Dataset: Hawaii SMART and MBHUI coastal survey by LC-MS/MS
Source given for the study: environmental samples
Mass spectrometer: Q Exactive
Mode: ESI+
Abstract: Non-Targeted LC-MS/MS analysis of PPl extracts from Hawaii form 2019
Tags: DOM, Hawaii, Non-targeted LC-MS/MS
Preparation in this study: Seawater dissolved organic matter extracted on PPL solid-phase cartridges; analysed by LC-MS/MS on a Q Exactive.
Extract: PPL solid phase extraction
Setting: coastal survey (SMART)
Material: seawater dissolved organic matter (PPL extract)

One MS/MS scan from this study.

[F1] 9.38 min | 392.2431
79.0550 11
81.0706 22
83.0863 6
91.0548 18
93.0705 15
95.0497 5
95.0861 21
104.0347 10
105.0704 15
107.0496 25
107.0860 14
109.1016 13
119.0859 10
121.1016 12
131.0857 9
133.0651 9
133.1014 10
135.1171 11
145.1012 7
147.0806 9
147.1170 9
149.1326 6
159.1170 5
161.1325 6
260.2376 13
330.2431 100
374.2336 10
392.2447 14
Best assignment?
The ion is C22H34NO5+.
Peaks:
- 392.2447: precursor
- 374.2336: C22H32NO4+ (H2O lost)
- 330.2431: C21H32NO2+ (CH2O3 lost)
- 260.2376: C18H30N+ (C4H4O5 lost)
- 161.1325: C12H17+
- 159.1170: C12H15+
- 149.1326: C11H17+
- 147.1170: C11H15+
- 147.0806: C10H11O+
- 145.1012: C11H13+
- 135.1171: C10H15+
- 133.1014: C10H13+
- 133.0651: C9H9O+
- 131.0857: C10H11+
- 121.1016: C9H13+
- 119.0859: C9H11+
- 109.1016: C8H13+
- 107.0860: C8H11+
- 107.0496: C7H7O+
- 105.0704: C8H9+
- 104.0347: C3H6NO3+
- 95.0861: C7H11+
- 95.0497: C6H7O+
- 93.0705: C7H9+
- 91.0548: C7H7+
- 83.0863: C6H11+
- 81.0706: C6H9+
- 79.0550: C6H7+
